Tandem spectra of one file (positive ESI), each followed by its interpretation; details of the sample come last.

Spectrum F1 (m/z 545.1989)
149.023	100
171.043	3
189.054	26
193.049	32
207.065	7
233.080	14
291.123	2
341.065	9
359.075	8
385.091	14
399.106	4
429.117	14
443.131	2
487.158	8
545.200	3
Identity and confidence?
The ion is C28H33O11+. Retention 13.4 min.
Peaks:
m/z 149.023 C8H5O3+
m/z 189.054 C11H9O3+
m/z 193.049 C10H9O4+
m/z 207.065 C11H11O4+
m/z 233.080 C13H13O4+
m/z 341.065 C18H13O7+
m/z 359.075 C18H15O8+
m/z 385.091 C20H17O8+
m/z 399.106 C21H19O8+
m/z 429.117 C22H21O9+
m/z 487.158 C25H27O10+
m/z 545.200 C28H33O11+ precursor

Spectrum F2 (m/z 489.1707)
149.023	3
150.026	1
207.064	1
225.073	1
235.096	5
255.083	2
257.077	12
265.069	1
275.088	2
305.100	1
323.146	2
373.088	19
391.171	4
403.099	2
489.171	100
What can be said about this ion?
Likely formula C23H30O10 ([M+Na]+, ion C23H30NaO10+). Retention 13.5 min.
Peaks:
m/z 149.023 C8H5O3+
m/z 207.064 C11H11O4+
m/z 225.073 C9H14NaO5+
m/z 235.096 C13H15O4+
m/z 255.083 C10H16NaO6+
m/z 257.077 C13H14NaO4+
m/z 275.088 C13H16NaO5+
m/z 305.100 C14H18NaO6+
m/z 323.146 C15H24NaO6+
m/z 373.088 C17H18NaO8+
m/z 391.171 C19H28NaO7+
m/z 403.099 C18H20NaO9+
m/z 489.171 C23H30NaO10+ precursor

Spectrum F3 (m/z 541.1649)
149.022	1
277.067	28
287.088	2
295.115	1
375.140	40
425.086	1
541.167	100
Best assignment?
Likely formula C26H30O11 ([M+Na]+, ion C26H30NaO11+). Retention 13.5 min.
Peaks:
m/z 277.067 C12H14NaO6+
m/z 287.088 C14H16NaO5+
m/z 375.140 C18H24NaO7+
m/z 541.167 C26H30NaO11+ precursor

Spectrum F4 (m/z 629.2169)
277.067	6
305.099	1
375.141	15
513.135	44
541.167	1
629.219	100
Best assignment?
Likely formula C30H38O13 ([M+Na]+, ion C30H38NaO13+). Retention 13.6 min.
Peaks:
m/z 277.067 C12H14NaO6+
m/z 375.141 C18H24NaO7+
m/z 513.135 C24H26NaO11+
m/z 629.219 C30H38NaO13+ precursor

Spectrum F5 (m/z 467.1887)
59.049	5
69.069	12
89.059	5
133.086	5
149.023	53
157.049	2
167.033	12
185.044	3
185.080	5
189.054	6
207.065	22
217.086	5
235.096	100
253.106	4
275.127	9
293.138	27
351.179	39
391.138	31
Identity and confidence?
The ion is C23H31O10+. Retention 13.6 min.
Peaks:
m/z 59.049 C3H7O+
m/z 69.069 C5H9+
m/z 89.059 C4H9O2+
m/z 133.086 C6H13O3+
m/z 149.023 C8H5O3+
m/z 167.033 C8H7O4+
m/z 185.080 C9H13O4+
m/z 189.054 C11H9O3+
m/z 207.065 C11H11O4+
m/z 217.086 C13H13O3+
m/z 235.096 C13H15O4+
m/z 275.127 C16H19O4+
m/z 293.138 C16H21O5+
m/z 351.179 C19H27O6+
m/z 391.138 C20H23O8+

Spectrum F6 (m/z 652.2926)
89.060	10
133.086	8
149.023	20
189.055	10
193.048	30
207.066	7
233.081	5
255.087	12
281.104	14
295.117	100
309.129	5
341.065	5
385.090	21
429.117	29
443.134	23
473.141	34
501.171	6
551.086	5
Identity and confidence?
Not annotated. Retention 13.6 min.

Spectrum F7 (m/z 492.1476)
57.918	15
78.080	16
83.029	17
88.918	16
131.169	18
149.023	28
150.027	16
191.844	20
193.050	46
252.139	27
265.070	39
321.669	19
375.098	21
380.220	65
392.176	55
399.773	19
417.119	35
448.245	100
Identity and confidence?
No annotation. Retention 13.6 min.

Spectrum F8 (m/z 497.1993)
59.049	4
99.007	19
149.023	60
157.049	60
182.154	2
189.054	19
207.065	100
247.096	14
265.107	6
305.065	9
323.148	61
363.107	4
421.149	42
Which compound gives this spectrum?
The ion is C24H33O11+. Retention 13.7 min.
Peaks:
m/z 59.049 C3H7O+
m/z 99.007 C4H3O3+
m/z 149.023 C8H5O3+
m/z 157.049 C7H9O4+
m/z 189.054 C11H9O3+
m/z 207.065 C11H11O4+
m/z 247.096 C14H15O4+
m/z 265.107 C14H17O5+
m/z 305.065 C15H13O7+
m/z 323.148 C17H23O6+
m/z 363.107 C18H19O8+
m/z 421.149 C21H25O9+

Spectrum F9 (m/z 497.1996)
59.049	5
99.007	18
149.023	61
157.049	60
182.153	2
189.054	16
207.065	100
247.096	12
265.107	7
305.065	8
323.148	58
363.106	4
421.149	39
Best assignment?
The ion is C24H33O11+. Retention 13.7 min.
Peaks:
m/z 59.049 C3H7O+
m/z 99.007 C4H3O3+
m/z 149.023 C8H5O3+
m/z 157.049 C7H9O4+
m/z 189.054 C11H9O3+
m/z 207.065 C11H11O4+
m/z 247.096 C14H15O4+
m/z 265.107 C14H17O5+
m/z 305.065 C15H13O7+
m/z 323.148 C17H23O6+
m/z 363.106 C18H19O8+
m/z 421.149 C21H25O9+

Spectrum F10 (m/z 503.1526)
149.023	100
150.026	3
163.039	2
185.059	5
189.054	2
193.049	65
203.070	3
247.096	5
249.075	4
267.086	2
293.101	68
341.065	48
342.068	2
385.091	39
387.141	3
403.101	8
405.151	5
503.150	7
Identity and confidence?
The ion is C25H27O11+. Retention 13.7 min.
Peaks:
m/z 149.023 C8H5O3+
m/z 185.059 C12H9O2+
m/z 193.049 C10H9O4+
m/z 247.096 C14H15O4+
m/z 293.101 C15H17O6+
m/z 341.065 C18H13O7+
m/z 385.091 C20H17O8+
m/z 403.101 C20H19O9+
m/z 503.150 C25H27O11+ precursor

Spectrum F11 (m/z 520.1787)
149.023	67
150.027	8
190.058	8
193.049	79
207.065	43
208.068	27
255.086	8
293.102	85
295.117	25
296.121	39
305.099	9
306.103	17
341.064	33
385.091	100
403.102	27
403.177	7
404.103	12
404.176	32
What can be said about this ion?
No confident match or formula. Retention 13.7 min.

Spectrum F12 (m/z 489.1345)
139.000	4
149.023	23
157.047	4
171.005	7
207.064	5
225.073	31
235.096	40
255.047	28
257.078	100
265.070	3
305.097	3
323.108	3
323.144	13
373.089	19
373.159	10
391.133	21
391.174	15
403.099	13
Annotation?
Unknown. Retention 13.7 min.

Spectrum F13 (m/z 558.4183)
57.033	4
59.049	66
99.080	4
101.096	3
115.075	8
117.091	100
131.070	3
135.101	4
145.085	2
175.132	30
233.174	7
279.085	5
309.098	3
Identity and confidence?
Best structure, with high confidence: PPG (9), CC(O)COC(C)COC(C)COC(C)COC(C)COC(C)COC(C)COC(C)COC(C)CO (C27H56O10, [M+NH4]+). Retention 13.7 min.
Ranked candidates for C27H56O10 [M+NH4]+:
PPG (9), CC(O)COC(C)COC(C)COC(C)COC(C)COC(C)COC(C)COC(C)COC(C)CO, p=0.94
something else, p=0.06
Peaks:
m/z 59.049 C3H7O+
m/z 99.080 C6H11O+
m/z 115.075 C6H11O2+
m/z 117.091 C6H13O2+
m/z 175.132 C9H19O3+
m/z 233.174 C12H25O4+

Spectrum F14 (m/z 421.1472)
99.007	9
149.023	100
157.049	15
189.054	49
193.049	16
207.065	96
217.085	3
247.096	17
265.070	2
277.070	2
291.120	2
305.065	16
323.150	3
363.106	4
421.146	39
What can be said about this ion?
The ion is C21H25O9+. Retention 13.7 min.
Peaks:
m/z 99.007 C4H3O3+
m/z 149.023 C8H5O3+
m/z 157.049 C7H9O4+
m/z 189.054 C11H9O3+
m/z 193.049 C10H9O4+
m/z 207.065 C11H11O4+
m/z 247.096 C14H15O4+
m/z 305.065 C15H13O7+
m/z 421.146 C21H25O9+ precursor

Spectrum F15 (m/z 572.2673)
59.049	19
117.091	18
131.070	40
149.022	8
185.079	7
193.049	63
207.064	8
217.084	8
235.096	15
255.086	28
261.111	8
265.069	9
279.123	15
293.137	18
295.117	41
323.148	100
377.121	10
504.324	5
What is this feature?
Likely formula C27H38O12 ([M+NH4]+, ion C27H42NO12+). Retention 13.8 min.
Peaks:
m/z 59.049 C3H7O+
m/z 117.091 C6H13O2+
m/z 131.070 C6H11O3+
m/z 149.022 C8H5O3+
m/z 193.049 C10H9O4+
m/z 207.064 C11H11O4+
m/z 235.096 C13H15O4+
m/z 255.086 C12H15O6+
m/z 261.111 C15H17O4+
m/z 265.069 C13H13O6+
m/z 293.137 C16H21O5+
m/z 295.117 C15H19O6+
m/z 323.148 C17H23O6+

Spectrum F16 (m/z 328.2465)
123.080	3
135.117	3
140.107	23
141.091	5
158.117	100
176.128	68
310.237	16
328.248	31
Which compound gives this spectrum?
[M+H]+ of C18H33NO4; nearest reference C1CCCCCCC(C)OC(=O)CC(O)C(CC(C)C)NC1=O, or a close isomer. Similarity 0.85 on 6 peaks. Retention 13.9 min.
Peaks:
m/z 123.080 C8H11O+
m/z 135.117 C10H15+
m/z 140.107 C8H14NO+
m/z 158.117 C8H16NO2+
m/z 176.128 C8H18NO3+
m/z 310.237 C18H32NO3+
m/z 328.248 C18H34NO4+ precursor

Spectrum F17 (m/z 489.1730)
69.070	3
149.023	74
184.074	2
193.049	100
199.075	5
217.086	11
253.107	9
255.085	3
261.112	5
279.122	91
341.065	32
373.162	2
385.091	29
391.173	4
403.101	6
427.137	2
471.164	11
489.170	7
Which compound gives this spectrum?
The ion is C25H29O10+. Class: Benzene and substituted derivatives. Retention 13.9 min.
Peaks:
m/z 149.023 C8H5O3+
m/z 193.049 C10H9O4+
m/z 199.075 C13H11O2+
m/z 217.086 C13H13O3+
m/z 253.107 C13H17O5+
m/z 261.112 C15H17O4+
m/z 279.122 C15H19O5+
m/z 341.065 C18H13O7+
m/z 385.091 C20H17O8+
m/z 391.173 C21H27O7+
m/z 403.101 C20H19O9+
m/z 471.164 C25H27O9+
m/z 489.170 C25H29O10+ precursor

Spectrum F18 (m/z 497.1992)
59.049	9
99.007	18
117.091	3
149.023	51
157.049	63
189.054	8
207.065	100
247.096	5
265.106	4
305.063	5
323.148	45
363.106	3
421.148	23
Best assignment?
The ion is C24H33O11+. Retention 13.9 min.
Peaks:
m/z 59.049 C3H7O+
m/z 99.007 C4H3O3+
m/z 149.023 C8H5O3+
m/z 157.049 C7H9O4+
m/z 189.054 C11H9O3+
m/z 207.065 C11H11O4+
m/z 247.096 C14H15O4+
m/z 265.106 C14H17O5+
m/z 323.148 C17H23O6+
m/z 421.148 C21H25O9+

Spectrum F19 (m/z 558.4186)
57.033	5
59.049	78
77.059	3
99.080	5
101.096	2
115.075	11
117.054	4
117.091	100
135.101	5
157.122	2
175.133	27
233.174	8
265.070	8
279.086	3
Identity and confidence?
Best structure, with high confidence: PPG (9), CC(O)COC(C)COC(C)COC(C)COC(C)COC(C)COC(C)COC(C)COC(C)CO (C27H56O10, [M+NH4]+). Class: Organooxygen compounds. Retention 13.9 min.
Ranked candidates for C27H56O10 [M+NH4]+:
PPG (9), CC(O)COC(C)COC(C)COC(C)COC(C)COC(C)COC(C)COC(C)COC(C)CO, p=0.95
something else, p=0.05
Peaks:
m/z 57.033 C3H5O+
m/z 59.049 C3H7O+
m/z 99.080 C6H11O+
m/z 115.075 C6H11O2+
m/z 117.054 C5H9O3+
m/z 117.091 C6H13O2+
m/z 135.101 C6H15O3+
m/z 175.133 C9H19O3+
m/z 233.174 C12H25O4+

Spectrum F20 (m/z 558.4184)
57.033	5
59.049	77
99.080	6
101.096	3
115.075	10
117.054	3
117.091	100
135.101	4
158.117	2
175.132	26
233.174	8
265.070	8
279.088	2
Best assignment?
Best structure, with high confidence: PPG (9), CC(O)COC(C)COC(C)COC(C)COC(C)COC(C)COC(C)COC(C)COC(C)CO (C27H56O10, [M+NH4]+). Class: Organooxygen compounds. Retention 14.0 min.
Ranked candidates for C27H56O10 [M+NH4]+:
PPG (9), CC(O)COC(C)COC(C)COC(C)COC(C)COC(C)COC(C)COC(C)COC(C)CO, p=0.95
something else, p=0.05
Peaks:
m/z 57.033 C3H5O+
m/z 59.049 C3H7O+
m/z 99.080 C6H11O+
m/z 115.075 C6H11O2+
m/z 117.091 C6H13O2+
m/z 135.101 C6H15O3+
m/z 175.132 C9H19O3+
m/z 233.174 C12H25O4+

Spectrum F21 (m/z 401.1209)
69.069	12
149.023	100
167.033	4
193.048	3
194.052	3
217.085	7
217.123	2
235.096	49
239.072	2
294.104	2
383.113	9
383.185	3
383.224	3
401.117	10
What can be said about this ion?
The ion is C21H21O8+. Retention 14.0 min.
Peaks:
m/z 69.069 C5H9+
m/z 149.023 C8H5O3+
m/z 217.085 C13H13O3+
m/z 235.096 C13H15O4+
m/z 401.117 C21H21O8+ precursor

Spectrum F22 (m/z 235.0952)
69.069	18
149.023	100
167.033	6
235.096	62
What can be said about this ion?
The ion is C13H15O4+. Retention 14.0 min.
Ranked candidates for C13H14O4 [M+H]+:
O=C1OCCCCCOC(=O)c2ccccc21, p=0.09
4,4-dimethyl-3,5-dihydro-2,6-benzodioxonine-1,7-dione, CC1(C)COC(=O)c2ccccc2C(=O)OC1, p=0.05
CC1(C)COC(=O)c2cccc(c2)C(=O)OC1, p=0.04
something else, p=0.82
Peaks:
m/z 69.069 C5H9+
m/z 149.023 C8H5O3+
m/z 167.033 C8H7O4+
m/z 235.096 C13H15O4+ precursor

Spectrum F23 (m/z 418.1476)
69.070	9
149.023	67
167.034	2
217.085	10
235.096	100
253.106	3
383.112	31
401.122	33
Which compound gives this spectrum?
Likely formula C21H20O8 ([M+NH4]+, ion C21H24NO8+). Retention 14.0 min.
Ranked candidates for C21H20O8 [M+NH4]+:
CC(C)(COC(=O)c1ccc(C(=O)O)cc1)COC(=O)c1ccc(C(=O)O)cc1, p=0.17
CC(C)(COC(=O)c1ccccc1C(=O)O)COC(=O)c1ccccc1C(=O)O, p=0.07
CC(C)(COC(=O)c1cccc(C(=O)O)c1)COC(=O)c1cccc(C(=O)O)c1, p=0.07
4-[5-(4-carboxybenzoyl)oxypentoxycarbonyl]benzoic acid, O=C(O)c1ccc(C(=O)OCCCCCOC(=O)c2ccc(C(=O)O)cc2)cc1, p=0.04
something else, p=0.65
Peaks:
m/z 69.070 C5H9+
m/z 149.023 C8H5O3+
m/z 217.085 C13H13O3+
m/z 235.096 C13H15O4+
m/z 383.112 C21H19O7+
m/z 401.122 C21H21O8+

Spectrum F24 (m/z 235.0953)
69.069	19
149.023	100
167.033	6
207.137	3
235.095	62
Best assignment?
The ion is C13H15O4+. Retention 14.0 min.
Ranked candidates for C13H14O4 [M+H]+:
O=C1OCCCCCOC(=O)c2ccccc21, p=0.09
4,4-dimethyl-3,5-dihydro-2,6-benzodioxonine-1,7-dione, CC1(C)COC(=O)c2ccccc2C(=O)OC1, p=0.05
CC1(C)COC(=O)c2cccc(c2)C(=O)OC1, p=0.04
something else, p=0.82
Peaks:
m/z 69.069 C5H9+
m/z 149.023 C8H5O3+
m/z 167.033 C8H7O4+
m/z 235.095 C13H15O4+ precursor

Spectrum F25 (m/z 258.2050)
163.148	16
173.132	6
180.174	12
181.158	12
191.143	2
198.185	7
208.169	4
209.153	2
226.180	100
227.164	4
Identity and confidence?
Likely formula C14H27NO3 ([M+H]+, ion C14H28NO3+). Class: Fatty Acyls. Retention 14.1 min.
Ranked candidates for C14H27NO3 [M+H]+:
COC(=O)CCCCCCCCCCCC(N)=O (in silico), p=0.09
14-amino-14-oxotetradecanoic acid, NC(=O)CCCCCCCCCCCCC(=O)O (in silico), p=0.03
something else, p=0.88
Peaks:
m/z 163.148 C12H19+
m/z 173.132 C13H17+
m/z 180.174 C12H22N+
m/z 181.158 C12H21O+
m/z 198.185 C12H24NO+
m/z 226.180 C13H24NO2+

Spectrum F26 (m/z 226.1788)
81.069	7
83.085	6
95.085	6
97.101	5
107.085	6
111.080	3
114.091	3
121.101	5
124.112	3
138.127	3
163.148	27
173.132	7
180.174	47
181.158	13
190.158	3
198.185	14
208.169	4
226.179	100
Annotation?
The ion is C13H24NO2+. Retention 14.1 min.
Peaks:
m/z 81.069 C6H9+
m/z 83.085 C6H11+
m/z 95.085 C7H11+
m/z 97.101 C7H13+
m/z 107.085 C8H11+
m/z 111.080 C7H11O+
m/z 114.091 C6H12NO+
m/z 121.101 C9H13+
m/z 124.112 C8H14N+
m/z 138.127 C9H16N+
m/z 163.148 C12H19+
m/z 173.132 C13H17+
m/z 180.174 C12H22N+
m/z 181.158 C12H21O+
m/z 190.158 C13H20N+
m/z 198.185 C12H24NO+
m/z 208.169 C13H22NO+
m/z 226.179 C13H24NO2+ precursor

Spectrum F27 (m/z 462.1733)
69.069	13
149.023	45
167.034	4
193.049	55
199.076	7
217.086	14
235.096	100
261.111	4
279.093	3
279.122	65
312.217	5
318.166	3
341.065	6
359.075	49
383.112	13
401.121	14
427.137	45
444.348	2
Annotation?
Likely formula C23H24O9 ([M+NH4]+, ion C23H28NO9+). Retention 14.1 min.
Peaks:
m/z 69.069 C5H9+
m/z 149.023 C8H5O3+
m/z 167.034 C8H7O4+
m/z 193.049 C10H9O4+
m/z 199.076 C13H11O2+
m/z 217.086 C13H13O3+
m/z 235.096 C13H15O4+
m/z 261.111 C15H17O4+
m/z 279.122 C15H19O5+
m/z 359.075 C18H15O8+
m/z 383.112 C21H19O7+
m/z 401.121 C21H21O8+
m/z 427.137 C23H23O8+

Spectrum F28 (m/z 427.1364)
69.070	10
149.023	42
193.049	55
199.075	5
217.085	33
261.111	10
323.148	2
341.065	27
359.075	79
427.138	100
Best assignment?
Tentative composition C23H23O8+. Retention 14.2 min.
Peaks:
m/z 69.070 C5H9+
m/z 149.023 C8H5O3+
m/z 193.049 C10H9O4+
m/z 199.075 C13H11O2+
m/z 217.085 C13H13O3+
m/z 261.111 C15H17O4+
m/z 341.065 C18H13O7+
m/z 359.075 C18H15O8+
m/z 427.138 C23H23O8+ precursor

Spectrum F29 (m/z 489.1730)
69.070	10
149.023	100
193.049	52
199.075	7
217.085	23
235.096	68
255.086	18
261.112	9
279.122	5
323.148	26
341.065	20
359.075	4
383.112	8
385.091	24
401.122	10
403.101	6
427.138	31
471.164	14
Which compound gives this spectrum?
The ion is C25H29O10+. Retention 14.2 min.
Peaks:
m/z 69.070 C5H9+
m/z 149.023 C8H5O3+
m/z 193.049 C10H9O4+
m/z 199.075 C13H11O2+
m/z 217.085 C13H13O3+
m/z 235.096 C13H15O4+
m/z 255.086 C12H15O6+
m/z 261.112 C15H17O4+
m/z 279.122 C15H19O5+
m/z 323.148 C17H23O6+
m/z 341.065 C18H13O7+
m/z 359.075 C18H15O8+
m/z 383.112 C21H19O7+
m/z 385.091 C20H17O8+
m/z 401.122 C21H21O8+
m/z 403.101 C20H19O9+
m/z 427.138 C23H23O8+
m/z 471.164 C25H27O9+

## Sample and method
Source given for the study: environmental samples
Acquired on: LTQ Orbitrap Elite
Study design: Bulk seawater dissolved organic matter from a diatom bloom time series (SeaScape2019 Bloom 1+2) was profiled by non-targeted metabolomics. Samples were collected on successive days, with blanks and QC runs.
Extract: solid phase extraction, PPL 200 mg
Material: bulk seawater dissolved organic matter
Study: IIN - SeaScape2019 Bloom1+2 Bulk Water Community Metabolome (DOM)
